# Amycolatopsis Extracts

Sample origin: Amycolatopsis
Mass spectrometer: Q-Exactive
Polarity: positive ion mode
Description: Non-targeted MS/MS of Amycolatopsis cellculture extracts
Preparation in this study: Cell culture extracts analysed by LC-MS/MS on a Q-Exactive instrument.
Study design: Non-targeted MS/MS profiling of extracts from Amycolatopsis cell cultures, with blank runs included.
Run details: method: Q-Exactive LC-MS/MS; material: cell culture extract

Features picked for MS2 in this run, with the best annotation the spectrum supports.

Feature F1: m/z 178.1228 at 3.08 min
**Dominant (> 50 %)** 178.1227 [C11H16NO+ (precursor)]
**Major (20–50 %)** 119.0492 [C8H7O+ (loss of C3H9N)]
**Minor (5–20 %)** 91.0543 [C7H7+ (loss of C4H9NO)]
-> Composition C11H16NO+; not identified further.
Chance of each structure for C11H16NO [M]+: [(E)-2-(4-hydroxyphenyl)ethenyl]-trimethylazanium, C[N+](C)(C)C=Cc1ccc(O)cc1: 12% | trimethyl(phenacyl)azanium, C[N+](C)(C)CC(=O)c1ccccc1: 10% | trimethyl-(4-methylbenzoyl)azanium, Cc1ccc(C(=O)[N+](C)(C)C)cc1: 6% | (2-formylphenyl)methyl-trimethylazanium, C[N+](C)(C)Cc1ccccc1C=O: 5% | something else: 67%

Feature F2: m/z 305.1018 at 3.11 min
**Dominant (> 50 %)** 217.0861 [C13H13O3+ (loss of C3H4O3)]
**Major (20–50 %)** 215.0699 [C13H11O3+ (loss of C3H6O3)]; 243.0652 [C14H11O4+ (loss of C2H6O2)]; 245.0810 [C14H13O4+ (loss of C2H4O2)]; 305.0991 [C16H17O6+ (precursor)]
**Minor (5–20 %)** 201.0544 [C12H9O3+ (loss of C4H8O3)]; 227.0709 [C14H11O3+ (loss of C2H6O3)]; 228.0787 [C14H12O3+•]; 241.0863 [C15H13O3+ (loss of CH2O2 + H2O)]; 258.0521 [C14H10O5+•]; 261.0754 [C14H13O5+ (loss of C2H4O)]; 261.1129 [C15H17O4+ (loss of CO2)]; 287.0912 [C16H15O5+ (loss of H2O)]
-> Likely formula C16H16O6 ([M+H]+, ion C16H17O6+).
Chance of each structure: Luisol A, CC1OC2CC(=O)OC3(C2)C(O)c2cccc(O)c2C(O)C13O as [M+H-H2O]+: 16% | CC1OC(CC(=O)O)Cc2cc3cc(O)cc(O)c3c(O)c21 as [M+H]+ (in silico): 7% | Cc1cc(O)c2c(c1C1=CC(=O)CC(O)O1)CC(O)CC2=O as [M+H]+: 4% | something else: 73%

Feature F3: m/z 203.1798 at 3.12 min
**Dominant (> 50 %)** 147.1168 [C11H15+ (loss of C4H8)]; 203.1796 [C15H23+ (precursor)]
**Major (20–50 %)** 81.0700 [C6H9+ (loss of C9H14)]; 95.0856 [C7H11+ (loss of C8H12)]; 105.0699 [C8H9+ (loss of C7H14)]; 119.0856 [C9H11+ (loss of C6H12)]; 133.1012 [C10H13+ (loss of C5H10)]; 161.1326 [C12H17+ (loss of C3H6)]; 175.1482 [C13H19+ (loss of C2H4)]
**Minor (5–20 %)** 93.0698 [C7H9+ (loss of C8H14)]; 107.0855 [C8H11+ (loss of C7H12)]; 109.1012 [C8H13+ (loss of C7H10)]; 121.1010 [C9H13+ (loss of C6H10)]; 123.1167 [C9H15+ (loss of C6H8)]
**Trace (≤ 5 %)** 135.1164 [C10H15+ (loss of C5H8)]; 145.1013 [C11H13+ (loss of C4H10)]; 160.1250
-> Composition C15H23+; not identified further.

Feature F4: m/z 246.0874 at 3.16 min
**Dominant (> 50 %)** 201.0658 [C11H9N2O2+ (loss of CH3NO)]
**Major (20–50 %)** 219.0765 [C11H11N2O3+ (loss of HCN)]; 229.0608 [C12H9N2O3+ (loss of NH3)]; 246.0873 [C12H12N3O3+ (precursor)]
**Minor (5–20 %)** 158.0474 [C9H6N2O+•]
-> Level 2: Dipyrimicin B | C12H11N3O3 | [M+H]+ | COc1cc(C(N)=O)nc(-c2ccccn2)c1O

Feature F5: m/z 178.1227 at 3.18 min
**Dominant (> 50 %)** 178.1227 [C11H16NO+ (precursor)]
**Major (20–50 %)** 119.0492 [C8H7O+ (loss of C3H9N)]
**Minor (5–20 %)** 91.0543 [C7H7+ (loss of C4H9NO)]
**Trace (≤ 5 %)** 136.0758 [C8H10NO+ (loss of C3H6)]
-> Composition C11H16NO+; not identified further.
Chance of each structure for C11H16NO [M]+: [(E)-2-(4-hydroxyphenyl)ethenyl]-trimethylazanium, C[N+](C)(C)C=Cc1ccc(O)cc1: 12% | trimethyl(phenacyl)azanium, C[N+](C)(C)CC(=O)c1ccccc1: 10% | trimethyl-(4-methylbenzoyl)azanium, Cc1ccc(C(=O)[N+](C)(C)C)cc1: 6% | (2-formylphenyl)methyl-trimethylazanium, C[N+](C)(C)Cc1ccccc1C=O: 5% | something else: 67%

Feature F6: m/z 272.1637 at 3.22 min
**Dominant (> 50 %)** 138.0549 [C7H8NO2+ (loss of C10H14)]; 254.1538 [C17H20NO+ (loss of H2O)]; 272.1638 [C17H22NO2+ (precursor)]
**Major (20–50 %)** 84.9600; 122.0602 [C7H8NO+ (loss of C10H14O)]; 192.9111; 201.1640 [C15H21+ (loss of C2HNO2)]; 248.9000; 254.2477
**Minor (5–20 %)** 81.0698 [C6H9+ (loss of C11H13NO2)]; 105.0696 [C8H9+ (loss of C9H13NO2)]; 121.0643 [C8H9O+ (loss of C9H13NO)]; 133.1014 [C10H13+ (loss of C7H9NO2)]; 145.1007 [C11H13+ (loss of C6H9NO2)]; 152.0707 [C8H10NO2+ (loss of C9H12)]; 161.1331 [C12H17+ (loss of C5H5NO2)]; 174.9006; 195.1381 [C12H19O2+ (loss of C5H3N)]; 199.0989; 210.9212; 219.1752; 238.9148
-> Tentative composition C17H22NO2+.

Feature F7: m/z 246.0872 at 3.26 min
**Dominant (> 50 %)** 201.0659 [C11H9N2O2+ (loss of CH3NO)]
**Major (20–50 %)** 219.0766 [C11H11N2O3+ (loss of HCN)]; 229.0609 [C12H9N2O3+ (loss of NH3)]; 246.0873 [C12H12N3O3+ (precursor)]
**Minor (5–20 %)** 158.0475 [C9H6N2O+•]
-> Level 2: Dipyrimicin B | C12H11N3O3 | [M+H]+ | COc1cc(C(N)=O)nc(-c2ccccn2)c1O

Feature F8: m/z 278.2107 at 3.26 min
**Dominant (> 50 %)** 260.2008 [C17H26NO+ (loss of H2O)]; 278.2108 [C17H28NO2+ (precursor)]
**Minor (5–20 %)** 123.0803 [C8H11O+ (loss of C9H17NO)]; 136.1122 [C9H14N+ (loss of C8H14O2)]; 168.1019 [C9H14NO2+ (loss of C8H14)]; 213.9231
**Trace (≤ 5 %)** 242.1909 [C17H24N+ (loss of 2 H2O)]
-> Tentative composition C17H28NO2+.

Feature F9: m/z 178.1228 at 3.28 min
**Dominant (> 50 %)** 178.1227 [C11H16NO+ (precursor)]
**Major (20–50 %)** 119.0492 [C8H7O+ (loss of C3H9N)]
**Minor (5–20 %)** 91.0543 [C7H7+ (loss of C4H9NO)]
-> Composition C11H16NO+; not identified further.
Chance of each structure for C11H16NO [M]+: trimethyl(phenacyl)azanium, C[N+](C)(C)CC(=O)c1ccccc1: 28% | (2-formylphenyl)methyl-trimethylazanium, C[N+](C)(C)Cc1ccccc1C=O: 18% | [(E)-2-(4-hydroxyphenyl)ethenyl]-trimethylazanium, C[N+](C)(C)C=Cc1ccc(O)cc1: 13% | trimethyl-(4-methylbenzoyl)azanium, Cc1ccc(C(=O)[N+](C)(C)C)cc1: 5% | something else: 36%

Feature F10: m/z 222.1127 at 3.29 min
**Dominant (> 50 %)** 222.1126 [C12H16NO3+ (precursor)]
**Major (20–50 %)** 119.0493 [C8H7O+ (loss of C4H9NO2)]; 163.0393 [C9H7O3+ (loss of C3H9N)]; 178.1228 [C11H16NO+ (loss of CO2)]
**Minor (5–20 %)** 91.0542 [C7H7+ (loss of C5H9NO3)]; 135.0442 [C8H7O2+ (loss of C4H9NO)]; 163.0761 [C10H11O2+ (loss of C2H5NO)]
**Trace (≤ 5 %)** 134.1045
-> Composition C12H16NO3+; not identified further.

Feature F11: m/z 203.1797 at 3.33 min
**Dominant (> 50 %)** 147.1169 [C11H15+ (loss of C4H8)]; 203.1796 [C15H23+ (precursor)]
**Major (20–50 %)** 95.0856 [C7H11+ (loss of C8H12)]; 105.0699 [C8H9+ (loss of C7H14)]; 109.1013 [C8H13+ (loss of C7H10)]; 119.0855 [C9H11+ (loss of C6H12)]; 133.1012 [C10H13+ (loss of C5H10)]; 161.1326 [C12H17+ (loss of C3H6)]
**Minor (5–20 %)** 81.0701 [C6H9+ (loss of C9H14)]; 93.0699 [C7H9+ (loss of C8H14)]; 107.0856 [C8H11+ (loss of C7H12)]; 121.1012 [C9H13+ (loss of C6H10)]; 123.1168 [C9H15+ (loss of C6H8)]; 175.1482 [C13H19+ (loss of C2H4)]
**Trace (≤ 5 %)** 83.0858 [C6H11+ (loss of C9H12)]; 91.0542 [C7H7+ (loss of C8H16)]; 135.1167 [C10H15+ (loss of C5H8)]; 145.1013 [C11H13+ (loss of C4H10)]
-> Composition C15H23+; not identified further.

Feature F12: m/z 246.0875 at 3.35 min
**Dominant (> 50 %)** 201.0659 [C11H9N2O2+ (loss of CH3NO)]
**Major (20–50 %)** 219.0766 [C11H11N2O3+ (loss of HCN)]; 229.0609 [C12H9N2O3+ (loss of NH3)]; 246.0873 [C12H12N3O3+ (precursor)]
**Minor (5–20 %)** 158.0476 [C9H6N2O+•]
-> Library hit: Dipyrimicin B; C12H11N3O3; [M+H]+; c1ccnc(-c2nc(C(N)=O)cc(OC)c2O)c1. Isomers are not excluded.
